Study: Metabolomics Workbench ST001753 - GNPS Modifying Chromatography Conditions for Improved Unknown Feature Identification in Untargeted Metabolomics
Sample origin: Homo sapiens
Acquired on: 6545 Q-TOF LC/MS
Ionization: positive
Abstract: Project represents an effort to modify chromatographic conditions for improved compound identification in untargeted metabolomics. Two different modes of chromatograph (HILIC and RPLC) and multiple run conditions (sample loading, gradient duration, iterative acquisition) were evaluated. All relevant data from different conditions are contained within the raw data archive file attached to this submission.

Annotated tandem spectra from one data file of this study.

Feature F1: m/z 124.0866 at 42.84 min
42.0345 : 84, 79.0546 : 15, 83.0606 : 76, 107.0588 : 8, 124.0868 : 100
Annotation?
Ion formula C6H10N3+; adduct and structure open.
Peak assignments: m/z 42.0345 C2H4N+ loss of C4H6N2; m/z 83.0606 C4H7N2+ loss of C2H3N; m/z 124.0868 C6H10N3+ precursor

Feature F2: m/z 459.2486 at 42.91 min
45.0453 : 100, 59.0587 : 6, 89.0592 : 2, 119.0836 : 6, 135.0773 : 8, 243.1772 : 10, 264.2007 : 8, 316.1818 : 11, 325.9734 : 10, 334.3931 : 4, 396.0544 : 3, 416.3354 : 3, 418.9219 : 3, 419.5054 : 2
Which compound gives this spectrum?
No confident match or formula.

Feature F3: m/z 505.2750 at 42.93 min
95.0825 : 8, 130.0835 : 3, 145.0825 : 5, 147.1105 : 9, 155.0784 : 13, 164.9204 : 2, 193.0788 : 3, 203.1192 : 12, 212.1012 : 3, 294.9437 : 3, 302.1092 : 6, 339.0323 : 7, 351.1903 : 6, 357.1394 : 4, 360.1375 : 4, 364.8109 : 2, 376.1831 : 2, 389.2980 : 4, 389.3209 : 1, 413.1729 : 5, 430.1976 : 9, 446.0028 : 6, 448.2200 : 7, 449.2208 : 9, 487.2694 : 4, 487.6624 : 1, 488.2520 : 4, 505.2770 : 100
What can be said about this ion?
Unknown.

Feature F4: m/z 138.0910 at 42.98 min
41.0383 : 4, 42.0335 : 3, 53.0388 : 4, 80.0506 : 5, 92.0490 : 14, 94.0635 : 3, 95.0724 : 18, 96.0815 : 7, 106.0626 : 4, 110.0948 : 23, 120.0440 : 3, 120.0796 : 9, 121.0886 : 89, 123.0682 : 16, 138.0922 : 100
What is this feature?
Likely formula C8H11NO ([M+H]+, ion C8H12NO+).
Peak assignments: m/z 41.0383 C3H5+ loss of C5H7NO; m/z 53.0388 C4H5+ loss of C4H7NO; m/z 92.0490 C6H6N+ loss of C2H6O; m/z 96.0815 C6H10N+ loss of C2H2O; m/z 120.0796 C8H10N+ loss of H2O; m/z 121.0886 C8H11N+•; m/z 123.0682 C7H9NO+•; m/z 138.0922 C8H12NO+ precursor
Ranked candidates: 2,4,6-Trimethylpyridine 1-oxide, Cc1cc(C)[n+]([O-])c(C)c1 as [M+H]+ 25%; 1-hydroxy-2,4,5-trimethylpyridin-1-ium, Cc1cc(C)[n+](O)cc1C as [M]+ 13%; 1-hydroxy-2,3,6-trimethylpyridin-1-ium, Cc1ccc(C)[n+](O)c1C as [M]+ 9%; 1-hydroxy-2,3,4-trimethylpyridin-1-ium, Cc1cc[n+](O)c(C)c1C as [M]+ 7%; 2,3,5-trimethyl-1-oxidopyridin-1-ium, Cc1cc(C)c(C)[n+]([O-])c1 as [M+H]+ 4%; not listed 42%

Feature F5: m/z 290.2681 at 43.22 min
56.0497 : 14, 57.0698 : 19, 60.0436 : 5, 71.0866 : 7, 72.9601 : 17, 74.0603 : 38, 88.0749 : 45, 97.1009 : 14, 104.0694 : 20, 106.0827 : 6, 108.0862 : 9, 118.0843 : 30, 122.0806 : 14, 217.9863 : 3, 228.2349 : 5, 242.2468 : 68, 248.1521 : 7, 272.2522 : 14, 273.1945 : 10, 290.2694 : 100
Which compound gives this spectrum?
Ion formula C16H36NO3+; adduct and structure open.
Peak assignments: m/z 56.0497 C3H6N+; m/z 57.0698 C4H9+; m/z 60.0436 C2H6NO+; m/z 74.0603 C3H8NO+; m/z 88.0749 C4H10NO+; m/z 97.1009 C7H13+; m/z 104.0694 C4H10NO2+; m/z 122.0806 C4H12NO3+; m/z 242.2468 C15H32NO+ loss of CH4O2; m/z 290.2694 C16H36NO3+ precursor
Ranked candidates for C16H35NO3 [M+H]+: N,N-bis(2-hydroxyethyl)dodecan-1-amine oxide, CCCCCCCCCCCC[N+]([O-])(CCO)CCO 52%; not listed 48%

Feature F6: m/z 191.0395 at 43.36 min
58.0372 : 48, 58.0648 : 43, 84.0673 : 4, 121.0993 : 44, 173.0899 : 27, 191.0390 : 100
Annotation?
Unknown.

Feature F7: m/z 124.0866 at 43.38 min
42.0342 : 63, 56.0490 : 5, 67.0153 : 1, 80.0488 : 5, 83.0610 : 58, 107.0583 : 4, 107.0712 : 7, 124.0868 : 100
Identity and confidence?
Ion formula C6H10N3+; adduct and structure open.
Peak assignments: m/z 42.0342 C2H4N+ loss of C4H6N2; m/z 56.0490 C3H6N+ loss of C3H4N2; m/z 80.0488 C5H6N+ loss of CH4N2; m/z 83.0610 C4H7N2+ loss of C2H3N; m/z 124.0868 C6H10N3+ precursor

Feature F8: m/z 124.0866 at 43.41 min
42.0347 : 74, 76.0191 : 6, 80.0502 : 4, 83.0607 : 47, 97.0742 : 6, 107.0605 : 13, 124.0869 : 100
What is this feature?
Ion formula C6H10N3+; adduct and structure open.
Peak assignments: m/z 42.0347 C2H4N+ loss of C4H6N2; m/z 80.0502 C5H6N+ loss of CH4N2; m/z 83.0607 C4H7N2+ loss of C2H3N; m/z 107.0605 C6H7N2+ loss of NH3; m/z 124.0869 C6H10N3+ precursor

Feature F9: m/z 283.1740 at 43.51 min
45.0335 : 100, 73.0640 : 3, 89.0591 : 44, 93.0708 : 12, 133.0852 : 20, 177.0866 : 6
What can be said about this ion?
C12H26O7, seen as [M+H]+; assigned to Hexaethylene glycol, OCCOCCOCCOCCOCCOCCO.
Peak assignments: m/z 45.0335 C2H5O+; m/z 89.0591 C4H9O2+ from *CCOCCO; m/z 93.0708 C7H9+; m/z 133.0852 C6H13O3+ from *CCOCCOCCO
Ranked candidates for C12H26O7 [M+H]+: Hexaethylene glycol, OCCOCCOCCOCCOCCOCCO 96%; not listed 4%

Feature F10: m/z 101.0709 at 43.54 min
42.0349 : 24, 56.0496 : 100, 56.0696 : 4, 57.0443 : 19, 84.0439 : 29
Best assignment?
Likely formula C4H8N2O ([M+H]+, ion C4H9N2O+).
Peak assignments: m/z 56.0496 C3H6N+ loss of CH3NO; m/z 57.0443 C2H5N2+ loss of C2H4O; m/z 84.0439 C4H6NO+ loss of NH3

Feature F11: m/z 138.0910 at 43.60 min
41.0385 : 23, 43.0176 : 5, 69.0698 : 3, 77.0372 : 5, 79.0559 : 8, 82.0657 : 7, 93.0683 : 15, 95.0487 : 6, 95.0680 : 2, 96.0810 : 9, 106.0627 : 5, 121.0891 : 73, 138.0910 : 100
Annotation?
Ion formula C8H12NO+; adduct and structure open.
Peak assignments: m/z 41.0385 C3H5+ loss of C5H7NO; m/z 43.0176 C2H3O+ loss of C6H9N; m/z 69.0698 C5H9+ loss of C3H3NO; m/z 82.0657 C5H8N+ loss of C3H4O; m/z 95.0487 C6H7O+ loss of C2H5N; m/z 96.0810 C6H10N+ loss of C2H2O; m/z 121.0891 C8H11N+•; m/z 138.0910 C8H12NO+ precursor
Ranked candidates: 1-hydroxy-3,4,5-trimethylpyridin-1-ium, Cc1c[n+](O)cc(C)c1C as [M]+ 12%; 2,4,6-Trimethylpyridine 1-oxide, Cc1cc(C)[n+]([O-])c(C)c1 as [M+H]+ 10%; 1-hydroxy-2,4,5-trimethylpyridin-1-ium, Cc1cc(C)[n+](O)cc1C as [M]+ 7%; 1-hydroxy-2,3,6-trimethylpyridin-1-ium, Cc1ccc(C)[n+](O)c1C as [M]+ 7%; not listed 64%

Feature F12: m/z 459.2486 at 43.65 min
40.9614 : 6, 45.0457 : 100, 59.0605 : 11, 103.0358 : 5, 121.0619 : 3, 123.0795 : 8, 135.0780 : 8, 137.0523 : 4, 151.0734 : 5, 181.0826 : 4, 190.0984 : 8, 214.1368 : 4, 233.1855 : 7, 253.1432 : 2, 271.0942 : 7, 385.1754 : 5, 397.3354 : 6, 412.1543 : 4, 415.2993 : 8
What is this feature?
Unassigned.

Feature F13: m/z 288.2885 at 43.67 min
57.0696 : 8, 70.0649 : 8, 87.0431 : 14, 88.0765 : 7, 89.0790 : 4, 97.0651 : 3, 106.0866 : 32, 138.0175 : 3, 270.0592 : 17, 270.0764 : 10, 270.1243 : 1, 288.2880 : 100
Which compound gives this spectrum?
Ion formula C17H38NO2+; adduct and structure open.
Peak assignments: m/z 57.0696 C4H9+; m/z 70.0649 C4H8N+; m/z 87.0431 C4H7O2+; m/z 88.0765 C4H10NO+; m/z 97.0651 C6H9O+; m/z 106.0866 C4H12NO2+; m/z 288.2880 C17H38NO2+ precursor
Ranked candidates for C17H34O2 [M+NH4]+: Methyl hexadecanoate, CCCCCCCCCCCCCCCC(=O)OC 30%; FA 17:0, CCCCCCCCCCCCCCCCC(=O)O 8%; not listed 62%

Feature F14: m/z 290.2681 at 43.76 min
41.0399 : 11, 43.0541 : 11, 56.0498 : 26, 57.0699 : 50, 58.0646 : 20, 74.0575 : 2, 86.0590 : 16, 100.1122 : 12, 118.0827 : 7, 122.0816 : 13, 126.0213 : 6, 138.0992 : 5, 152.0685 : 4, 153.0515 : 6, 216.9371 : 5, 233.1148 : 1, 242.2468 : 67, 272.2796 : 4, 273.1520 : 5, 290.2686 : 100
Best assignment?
Ion formula C16H36NO3+; adduct and structure open.
Peak assignments: m/z 43.0541 C3H7+; m/z 56.0498 C3H6N+; m/z 57.0699 C4H9+; m/z 58.0646 C3H8N+; m/z 86.0590 C4H8NO+; m/z 100.1122 C6H14N+; m/z 122.0816 C4H12NO3+; m/z 242.2468 C15H32NO+ loss of CH4O2; m/z 290.2686 C16H36NO3+ precursor
Ranked candidates for C16H35NO3 [M+H]+: N,N-bis(2-hydroxyethyl)dodecan-1-amine oxide, CCCCCCCCCCCC[N+]([O-])(CCO)CCO 51%; not listed 49%

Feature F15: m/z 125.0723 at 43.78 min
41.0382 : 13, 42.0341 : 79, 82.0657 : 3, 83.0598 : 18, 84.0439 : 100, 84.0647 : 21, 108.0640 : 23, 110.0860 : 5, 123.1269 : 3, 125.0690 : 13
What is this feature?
Ion formula C6H9N2O+; adduct and structure open.
Peak assignments: m/z 41.0382 C3H5+ loss of C3H4N2O; m/z 42.0341 C2H4N+ loss of C4H5NO; m/z 83.0598 C4H7N2+ loss of C2H2O; m/z 84.0439 C4H6NO+ loss of C2H3N

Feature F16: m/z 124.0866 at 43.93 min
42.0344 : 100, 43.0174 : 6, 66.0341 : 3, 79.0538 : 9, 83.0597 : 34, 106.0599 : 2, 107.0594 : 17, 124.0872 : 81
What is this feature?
Ion formula C6H10N3+; adduct and structure open.
Peak assignments: m/z 42.0344 C2H4N+ loss of C4H6N2; m/z 83.0597 C4H7N2+ loss of C2H3N; m/z 107.0594 C6H7N2+ loss of NH3; m/z 124.0872 C6H10N3+ precursor

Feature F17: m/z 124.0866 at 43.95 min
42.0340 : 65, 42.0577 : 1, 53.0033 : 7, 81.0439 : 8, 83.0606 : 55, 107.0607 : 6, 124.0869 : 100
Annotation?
Ion formula C6H10N3+; adduct and structure open.
Peak assignments: m/z 42.0340 C2H4N+ loss of C4H6N2; m/z 81.0439 C4H5N2+ loss of C2H5N; m/z 83.0606 C4H7N2+ loss of C2H3N; m/z 107.0607 C6H7N2+ loss of NH3; m/z 124.0869 C6H10N3+ precursor

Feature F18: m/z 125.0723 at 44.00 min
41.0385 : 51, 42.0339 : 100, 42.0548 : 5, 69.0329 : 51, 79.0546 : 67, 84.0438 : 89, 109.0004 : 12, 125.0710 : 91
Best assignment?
Ion formula C6H9N2O+; adduct and structure open.
Peak assignments: m/z 41.0385 C3H5+ loss of C3H4N2O; m/z 42.0339 C2H4N+ loss of C4H5NO; m/z 69.0329 C4H5O+ loss of C2H4N2; m/z 84.0438 C4H6NO+ loss of C2H3N; m/z 125.0710 C6H9N2O+ precursor

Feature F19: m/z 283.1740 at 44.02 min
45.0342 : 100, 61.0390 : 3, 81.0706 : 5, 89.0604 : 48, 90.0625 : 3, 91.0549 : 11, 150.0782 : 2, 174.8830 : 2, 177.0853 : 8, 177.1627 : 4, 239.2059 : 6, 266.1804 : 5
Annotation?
C12H26O7, seen as [M+H]+; assigned to Hexaethylene glycol, OCCOCCOCCOCCOCCOCCO. Class: Organooxygen compounds.
Peak assignments: m/z 45.0342 C2H5O+; m/z 81.0706 C6H9+; m/z 89.0604 C4H9O2+ from *CCOCCO; m/z 91.0549 C7H7+
Ranked candidates for C12H26O7 [M+H]+: Hexaethylene glycol, OCCOCCOCCOCCOCCOCCO 93%; not listed 7%

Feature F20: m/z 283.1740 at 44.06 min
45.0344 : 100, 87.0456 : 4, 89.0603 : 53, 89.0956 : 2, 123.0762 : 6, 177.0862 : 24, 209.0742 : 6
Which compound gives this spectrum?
C12H26O7, seen as [M+H]+; assigned to Hexaethylene glycol, OCCOCCOCCOCCOCCOCCO.
Peak assignments: m/z 45.0344 C2H5O+; m/z 89.0603 C4H9O2+ from *CCOCCO
Ranked candidates for C12H26O7 [M+H]+: Hexaethylene glycol, OCCOCCOCCOCCOCCOCCO 95%; not listed 5%
